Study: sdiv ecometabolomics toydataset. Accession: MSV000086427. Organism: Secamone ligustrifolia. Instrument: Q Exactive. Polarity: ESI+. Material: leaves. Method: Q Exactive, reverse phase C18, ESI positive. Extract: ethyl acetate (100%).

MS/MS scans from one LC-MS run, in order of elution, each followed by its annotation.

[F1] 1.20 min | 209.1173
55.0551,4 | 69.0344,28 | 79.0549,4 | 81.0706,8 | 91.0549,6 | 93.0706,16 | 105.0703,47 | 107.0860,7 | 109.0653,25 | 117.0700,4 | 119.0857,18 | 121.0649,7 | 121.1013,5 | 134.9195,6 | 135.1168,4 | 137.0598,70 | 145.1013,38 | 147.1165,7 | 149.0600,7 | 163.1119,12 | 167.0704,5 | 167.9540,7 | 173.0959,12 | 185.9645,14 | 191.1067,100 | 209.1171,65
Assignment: Ion formula C12H17O3+; adduct and structure open. (p = 1.00).
Assigned peaks: 55.0551 C4H7+; 69.0344 C4H5O+; 79.0549 C6H7+; 81.0706 C6H9+; 91.0549 C7H7+; 93.0706 C7H9+; 105.0703 C8H9+; 107.0860 C8H11+; 109.0653 C7H9O+; 117.0700 C9H9+; 119.0857 C9H11+; 121.0649 C8H9O+; 121.1013 C9H13+; 135.1168 C10H15+; 137.0598 C8H9O2+; 145.1013 C11H13+; 147.1165 C11H15+; 149.0600 C9H9O2+; 163.1119 C11H15O+; 167.0704 C9H11O3+; 173.0959 C12H13O+; 191.1067 C12H15O2+; 209.1171 precursor

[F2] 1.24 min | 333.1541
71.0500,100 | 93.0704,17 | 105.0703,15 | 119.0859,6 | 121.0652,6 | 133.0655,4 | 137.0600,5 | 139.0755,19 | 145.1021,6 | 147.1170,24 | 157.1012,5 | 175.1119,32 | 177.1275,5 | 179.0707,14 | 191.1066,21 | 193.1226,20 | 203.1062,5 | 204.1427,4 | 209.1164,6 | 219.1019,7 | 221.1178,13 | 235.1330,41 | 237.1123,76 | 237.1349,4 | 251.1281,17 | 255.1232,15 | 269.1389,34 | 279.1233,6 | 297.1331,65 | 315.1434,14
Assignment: Ion formula C15H25O8+; adduct and structure open. (p = 0.96).
Assigned peaks: 71.0500 C4H7O+; 93.0704 C7H9+; 105.0703 C8H9+; 119.0859 C9H11+; 121.0652 C8H9O+; 133.0655 C9H9O+; 137.0600 C8H9O2+; 139.0755 C8H11O2+; 145.1021 C11H13+; 147.1170 C11H15+; 157.1012 C12H13+; 175.1119 C12H15O+; 177.1275 C12H17O+; 179.0707 C10H11O3+; 191.1066 C12H15O2+; 193.1226 C12H17O2+; 219.1019 C13H15O3+; 221.1178 C13H17O3+; 235.1330 C14H19O3+; 237.1123 C13H17O4+; 251.1281 C14H19O4+; 255.1232 C13H19O5+; 269.1389 C14H21O5+; 279.1233 C15H19O5+

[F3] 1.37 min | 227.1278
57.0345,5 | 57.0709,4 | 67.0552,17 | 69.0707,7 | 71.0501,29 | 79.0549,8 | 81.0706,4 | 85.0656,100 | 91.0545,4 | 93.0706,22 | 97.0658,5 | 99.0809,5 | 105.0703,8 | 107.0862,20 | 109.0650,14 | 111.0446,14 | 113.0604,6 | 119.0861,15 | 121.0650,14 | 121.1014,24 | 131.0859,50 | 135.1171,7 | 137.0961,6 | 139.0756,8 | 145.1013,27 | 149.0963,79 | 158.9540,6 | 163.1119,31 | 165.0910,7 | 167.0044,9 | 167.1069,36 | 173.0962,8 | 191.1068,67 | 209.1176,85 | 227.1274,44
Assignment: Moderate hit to 12-hydroxyjasmonic acid, OC(=O)CC1CCC(=O)C1CC=CCCO; C12H18O4 as [M+H]+. The formula is firmer than the structure. (Lipids and lipid-like molecules / Fatty Acyls).
Assigned peaks: 67.0552 C5H7+; 71.0501 C4H7O+; 79.0549 C6H7+; 85.0656 C5H9O+; 93.0706 C7H9+; 105.0703 C8H9+; 111.0446 C6H7O2+; 119.0861 C9H11+; 131.0859 C10H11+; 137.0961 C9H13O+; 145.1013 C11H13+; 149.0963 C10H13O+; 163.1119 C11H15O+; 165.0910 C10H13O2+; 167.1069 C10H15O2+; 173.0962 C12H13O+; 191.1068 C12H15O2+; 209.1176 C12H17O3+; 227.1274 precursor
